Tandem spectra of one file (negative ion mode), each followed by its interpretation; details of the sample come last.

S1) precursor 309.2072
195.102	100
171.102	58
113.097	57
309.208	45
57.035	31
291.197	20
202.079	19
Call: Composition C18H29O4-; not identified further. Class: Fatty Acyls. Confidence 1.00.
Peak assignments: 57.035 C3H5O-; 113.097 C7H13O-; 171.102 C9H15O3-; 195.102 C11H15O3-; 291.197 C18H27O3- loss of H2O; 309.208 C18H29O4- (precursor)

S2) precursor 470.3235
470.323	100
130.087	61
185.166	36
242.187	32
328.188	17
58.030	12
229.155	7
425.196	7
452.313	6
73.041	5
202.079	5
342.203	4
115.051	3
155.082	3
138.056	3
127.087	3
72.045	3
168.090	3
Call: Ion C24H44N3O6-, likely [M-H]- of C24H45N3O6; structure open. Confidence 0.96.
Peak assignments: 58.030 C2H4NO-; 72.045 C3H6NO-; 73.041 C2H5N2O-; 115.051 C4H7N2O2-; 127.087 C6H11N2O-; 130.087 C6H12NO2-; 138.056 C7H8NO2-; 155.082 C7H11N2O2-; 185.166 C10H21N2O-; 229.155 C11H21N2O3-; 242.187 C12H24N3O2-; 328.188 C15H26N3O5-; 342.203 C16H28N3O5-; 452.313 C24H42N3O5- loss of H2O; 470.323 C24H44N3O6- (precursor)

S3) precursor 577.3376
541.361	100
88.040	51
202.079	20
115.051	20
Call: Ion C27H50ClN4O7-, likely [M+Cl]- of C27H50N4O7; structure open. This ion alone may not settle the call. Confidence 0.90.
Peak assignments: 88.040 C3H6NO2-; 115.051 C4H7N2O2-; 541.361 C27H49N4O7- loss of HCl

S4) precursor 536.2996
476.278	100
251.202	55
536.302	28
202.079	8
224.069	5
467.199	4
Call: lysophosphatidylcholine; LPC 16:2; C24H46NO7P; [M+HCOO]-.
Peak assignments: 224.069 C7H15NO5P-; 251.202 C16H27O2-; 476.278 C23H43NO7P- loss of C2H4O2; 536.302 C25H47NO9P- (precursor)

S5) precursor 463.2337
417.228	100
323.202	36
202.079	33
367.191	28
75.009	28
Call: Composition C25H35O8-; not identified further. Confidence 0.99.
Peak assignments: 75.009 C2H3O3-; 323.202 C22H27O2-; 367.191 C23H27O4- loss of C2H8O4; 417.228 C24H33O6- loss of CH2O2

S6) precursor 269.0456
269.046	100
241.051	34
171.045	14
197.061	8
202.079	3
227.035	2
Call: Composition C15H9O5-; not identified further. Confidence 1.00.
Peak assignments: 171.045 C11H7O2- loss of C4H2O3; 197.061 C13H9O2- loss of C2O3; 227.035 C13H7O4- loss of C2H2O; 241.051 C14H9O4- loss of CO; 269.046 C15H9O5- (precursor)

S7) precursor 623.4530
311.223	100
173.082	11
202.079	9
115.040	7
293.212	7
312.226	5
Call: Composition C36H63O8-; not identified further. Confidence 0.98.
Peak assignments: 115.040 C5H7O3-; 173.082 C8H13O4-; 293.212 C18H29O3-; 311.223 C18H31O4-

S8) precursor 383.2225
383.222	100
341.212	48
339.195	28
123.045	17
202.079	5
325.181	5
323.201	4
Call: Ion C24H31O4-, likely [M-H]- of C24H32O4; structure open. Confidence 0.97.
Peak assignments: 123.045 C7H7O2-; 323.201 C22H27O2- loss of C2H4O2; 325.181 C21H25O3- loss of C3H6O; 341.212 C22H29O3- loss of C2H2O; 383.222 C24H31O4- (precursor)
Candidates for C24H32O4 [M-H]-, with the chance of each: CCCCCCCCCCCCC1=C(OC(C)=O)C(=O)c2ccccc2C1=O 0.19; Megestrol acetate, CC(=O)OC1(C(C)=O)CCC2C3C=C(C)C4=CC(=O)CCC4(C)C3CCC21C 0.04; something else 0.77

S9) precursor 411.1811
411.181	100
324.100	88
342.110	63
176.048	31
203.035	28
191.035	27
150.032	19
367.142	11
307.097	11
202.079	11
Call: Composition C24H27O6-; not identified further. Confidence 0.99.
Peak assignments: 150.032 C8H6O3-•; 176.048 C10H8O3-•; 191.035 C10H7O4-; 203.035 C11H7O4-; 307.097 C19H15O4-; 324.100 C19H16O5-•; 342.110 C19H18O6-•; 411.181 C24H27O6- (precursor)

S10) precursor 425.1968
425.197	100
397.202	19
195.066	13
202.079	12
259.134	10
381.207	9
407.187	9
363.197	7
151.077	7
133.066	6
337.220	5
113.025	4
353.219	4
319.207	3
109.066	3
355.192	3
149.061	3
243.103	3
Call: Composition C25H29O6-; not identified further. Confidence 1.00.
Peak assignments: 109.066 C7H9O-; 113.025 C5H5O3-; 133.066 C9H9O-; 149.061 C9H9O2-; 151.077 C9H11O2-; 195.066 C10H11O4-; 243.103 C15H15O3-; 259.134 C16H19O3-; 319.207 C23H27O-; 355.192 C22H27O4- loss of C3H2O2; 363.197 C24H27O3- loss of CH2O3; 381.207 C24H29O4- loss of CO2; 397.202 C24H29O5- loss of CO; 407.187 C25H27O5- loss of H2O; 425.197 C25H29O6- (precursor)

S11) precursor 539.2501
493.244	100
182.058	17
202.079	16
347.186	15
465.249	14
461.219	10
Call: Composition C27H39O11-; not identified further. Confidence 1.00.
Peak assignments: 182.058 C9H10O4-•; 347.186 C20H27O5-; 461.219 C25H33O8- loss of C2H6O3; 465.249 C25H37O8- loss of C2H2O3; 493.244 C26H37O9- loss of CH2O2

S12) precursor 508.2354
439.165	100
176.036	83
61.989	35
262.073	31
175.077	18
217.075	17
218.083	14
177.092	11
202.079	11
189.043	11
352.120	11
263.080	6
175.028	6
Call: Composition C29H34NO7-; not identified further. Confidence 0.95.
Peak assignments: 175.077 C11H11O2-; 176.036 C9H6NO3-; 177.092 C11H13O2-; 189.043 C10H7NO3-•; 217.075 C12H11NO3-•; 218.083 C12H12NO3-; 262.073 C13H12NO5-; 352.120 C20H18NO5-; 439.165 C24H25NO7-•

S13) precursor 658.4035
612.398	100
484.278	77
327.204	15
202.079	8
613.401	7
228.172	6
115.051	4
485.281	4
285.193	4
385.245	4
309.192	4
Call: Tentative composition C31H56N5O10-. Confidence 0.52.
Peak assignments: 115.051 C4H7N2O2-; 228.172 C11H22N3O2-; 285.193 C13H25N4O3-; 327.204 C15H27N4O4-; 484.278 C22H38N5O7-; 612.398 C30H54N5O8- loss of CH2O2

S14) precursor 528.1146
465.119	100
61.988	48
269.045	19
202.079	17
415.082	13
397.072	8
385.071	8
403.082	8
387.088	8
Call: Level 4: C25H22NO12-.
Peak assignments: 269.045 C15H9O5-; 385.071 C23H13O6-; 387.088 C23H15O6-; 397.072 C24H13O6-; 403.082 C23H15O7-; 415.082 C24H15O7-

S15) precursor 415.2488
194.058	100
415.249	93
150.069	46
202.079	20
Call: Ion C25H35O5-, likely [M-H]- of C25H36O5; structure open. Class: Prenol lipids. Confidence 0.98.
Peak assignments: 150.069 C9H10O2-•; 194.058 C10H10O4-•; 415.249 C25H35O5- (precursor)
Candidates for C25H36O5 [M-H]-, with the chance of each: CC(=CCC1(C)C(=O)C(C)=C(O)C(C(=O)O)=C1C)CCC=C(C)CCC1OC1(C)C 0.21; COC(=O)C1=C(C)C(C)(CC=C(C)CCC=C(C)CCC2OC2(C)C)C(=O)C=C1O 0.04; CC1=C2OC3(CC2(C)C(C)=C(C(=O)O)C1=O)C(C)CCC1C(C)(C)C(O)CCC13C 0.03; something else 0.72

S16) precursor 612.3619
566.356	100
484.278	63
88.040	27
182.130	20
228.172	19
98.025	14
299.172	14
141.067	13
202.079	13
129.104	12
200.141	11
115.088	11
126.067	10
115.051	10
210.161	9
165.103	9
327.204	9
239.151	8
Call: Composition C29H50N5O9-; not identified further. Confidence 0.96.
Peak assignments: 88.040 C3H6NO2-; 98.025 C4H4NO2-; 115.051 C4H7N2O2-; 115.088 C5H11N2O-; 126.067 C5H8N3O-; 129.104 C6H13N2O-; 141.067 C6H9N2O2-; 165.103 C9H13N2O-; 182.130 C9H16N3O-; 200.141 C9H18N3O2-; 210.161 C11H20N3O-; 228.172 C11H22N3O2-; 239.151 C11H19N4O2-; 299.172 C13H23N4O4-; 327.204 C15H27N4O4-; 484.278 C22H38N5O7-; 566.356 C28H48N5O7- loss of CH2O2

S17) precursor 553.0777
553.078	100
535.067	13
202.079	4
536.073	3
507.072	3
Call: Composition C30H17O11-; not identified further. Confidence 0.97.
Peak assignments: 507.072 C29H15O9- loss of CH2O2; 553.078 C30H17O11- (precursor)

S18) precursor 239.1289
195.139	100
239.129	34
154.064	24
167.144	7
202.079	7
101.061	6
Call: Ion C13H19O4-, likely [M-H]- of C13H20O4; structure open. Confidence 0.98.
Peak assignments: 101.061 C5H9O2-; 154.064 C8H10O3-•; 167.144 C11H19O- loss of C2O3; 195.139 C12H19O2- loss of CO2; 239.129 C13H19O4- (precursor)
Candidates for C13H20O4 [M-H]-, with the chance of each: CC(C)CC(=O)C1=C(O)C(CC(C)C)OC1=O 0.07; CC(C)(C)C(=O)C1(O)OC(=O)C=C1C(C)(C)C (in silico) 0.07; something else 0.86

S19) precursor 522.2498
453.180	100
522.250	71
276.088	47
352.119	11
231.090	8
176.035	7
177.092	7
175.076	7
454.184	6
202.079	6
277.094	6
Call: Tentative composition C30H36NO7-. Confidence 0.73.
Peak assignments: 175.076 C11H11O2-; 176.035 C9H6NO3-; 177.092 C11H13O2-; 276.088 C14H14NO5-; 352.119 C20H18NO5-; 453.180 C25H27NO7-•; 522.250 C30H36NO7- (precursor)

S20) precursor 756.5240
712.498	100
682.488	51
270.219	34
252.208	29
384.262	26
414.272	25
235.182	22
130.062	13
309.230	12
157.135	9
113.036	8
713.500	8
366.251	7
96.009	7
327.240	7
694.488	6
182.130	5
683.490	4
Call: Composition C37H70N7O9-; not identified further. Confidence 0.95.
Peak assignments: 96.009 C4H2NO2-; 113.036 C4H5N2O2-; 130.062 C4H8N3O2-; 157.135 C8H17N2O-; 182.130 C9H16N3O-; 235.182 C14H23N2O-; 252.208 C14H26N3O-; 270.219 C14H28N3O2-; 309.230 C16H29N4O2-; 327.240 C16H31N4O3-; 384.262 C18H34N5O4-; 682.488 C34H64N7O7- loss of C3H6O2; 694.488 C35H64N7O7- loss of C2H6O2; 712.498 C35H66N7O8- loss of C2H4O

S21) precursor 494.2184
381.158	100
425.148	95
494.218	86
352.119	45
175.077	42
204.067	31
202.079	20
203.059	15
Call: Composition C28H32NO7-; not identified further. Confidence 0.96.
Peak assignments: 175.077 C11H11O2-; 203.059 C11H9NO3-•; 204.067 C11H10NO3-; 352.119 C20H18NO5-; 381.158 C22H23NO5-•; 425.148 C23H23NO7-•; 494.218 C28H32NO7- (precursor)

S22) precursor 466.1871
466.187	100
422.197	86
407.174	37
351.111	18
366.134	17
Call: Ion C26H28NO7-, likely [M-H]- of C26H29NO7; structure open. Confidence 0.97.
Peak assignments: 351.111 C20H17NO5-•; 366.134 C21H20NO5-; 407.174 C24H25NO5-•; 422.197 C25H28NO5- loss of CO2; 466.187 C26H28NO7- (precursor)

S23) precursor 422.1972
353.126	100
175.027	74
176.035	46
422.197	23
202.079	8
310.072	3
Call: Composition C25H28NO5-; not identified further. Confidence 0.99.
Peak assignments: 175.027 C9H5NO3-•; 176.035 C9H6NO3-; 353.126 C20H19NO5-•; 422.197 C25H28NO5- (precursor)

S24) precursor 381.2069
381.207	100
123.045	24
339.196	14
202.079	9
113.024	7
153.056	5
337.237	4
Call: Tentative composition C24H29O4-. Confidence 0.77.
Peak assignments: 113.024 C5H5O3-; 123.045 C7H7O2-; 153.056 C8H9O3-; 339.196 C22H27O3- loss of C2H2O; 381.207 C24H29O4- (precursor)
Candidates for C24H30O4 [M-H]-, with the chance of each: C#CC1(OC(C)=O)CCC2C3CC=C4C=C(OC(C)=O)CCC4C3CCC21C 0.05; CC(=O)Oc1ccc2c(c1)CCC1C2CCC2(C)C3(OC(C)=O)CCC12CC3 0.04; CC1=CCC2C(C)(C)C(O)CCC2(C)C1COc1ccc2ccc(=O)oc2c1 0.04; something else 0.87

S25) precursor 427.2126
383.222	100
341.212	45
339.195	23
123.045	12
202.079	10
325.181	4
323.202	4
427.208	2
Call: Ion C25H31O6-, likely [M-H]- of C25H32O6; structure open. Confidence 0.96.
Peak assignments: 123.045 C7H7O2-; 325.181 C21H25O3-; 341.212 C22H29O3- loss of C3H2O3; 383.222 C24H31O4- loss of CO2; 427.208 C25H31O6- (precursor)

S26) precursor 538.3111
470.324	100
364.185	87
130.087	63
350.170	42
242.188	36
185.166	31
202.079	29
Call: Composition C25H45N3NaO8-; not identified further. This ion alone may not settle the call. Confidence 0.95.
Peak assignments: 130.087 C6H12NO2-; 185.166 C10H21N2O-; 242.188 C12H24N3O2-; 350.170 C15H25N3NaO5-; 364.185 C16H27N3NaO5-; 470.324 C24H44N3O6- loss of CHNaO2

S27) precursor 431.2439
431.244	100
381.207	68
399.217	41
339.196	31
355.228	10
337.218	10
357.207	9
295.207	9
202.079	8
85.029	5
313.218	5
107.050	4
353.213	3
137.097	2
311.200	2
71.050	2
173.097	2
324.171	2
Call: Composition C25H35O6-; not identified further. Confidence 1.00.
Peak assignments: 85.029 C4H5O2-; 107.050 C7H7O-; 295.207 C21H27O-; 313.218 C21H29O2-; 337.218 C23H29O2- loss of C2H6O4; 339.196 C22H27O3- loss of C3H8O3; 353.213 C23H29O3- loss of C2H6O3; 355.228 C23H31O3- loss of C2H4O3; 357.207 C22H29O4- loss of C3H6O2; 381.207 C24H29O4- loss of CH6O2; 399.217 C24H31O5- loss of CH4O; 431.244 C25H35O6- (precursor)

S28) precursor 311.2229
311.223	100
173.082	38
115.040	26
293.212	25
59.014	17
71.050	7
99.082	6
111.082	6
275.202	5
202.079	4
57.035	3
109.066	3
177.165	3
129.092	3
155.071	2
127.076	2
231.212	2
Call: Composition C18H31O4-; not identified further. Class: Fatty Acyls. Confidence 1.00.
Peak assignments: 57.035 C3H5O-; 59.014 C2H3O2-; 71.050 C4H7O-; 99.082 C6H11O-; 109.066 C7H9O-; 111.082 C7H11O-; 115.040 C5H7O3-; 127.076 C7H11O2-; 129.092 C7H13O2-; 155.071 C8H11O3-; 173.082 C8H13O4-; 177.165 C13H21-; 231.212 C17H27- loss of CH4O4; 275.202 C18H27O2- loss of 2 H2O; 293.212 C18H29O3- loss of H2O; 311.223 C18H31O4- (precursor)

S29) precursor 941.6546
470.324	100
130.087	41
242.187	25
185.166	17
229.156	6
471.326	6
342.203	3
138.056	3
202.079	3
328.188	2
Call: Composition C48H89N6O12-; not identified further. This ion alone may not settle the call. Confidence 0.94.
Peak assignments: 130.087 C6H12NO2-; 185.166 C10H21N2O-; 229.156 C11H21N2O3-; 242.187 C12H24N3O2-; 470.324 C24H44N3O6-
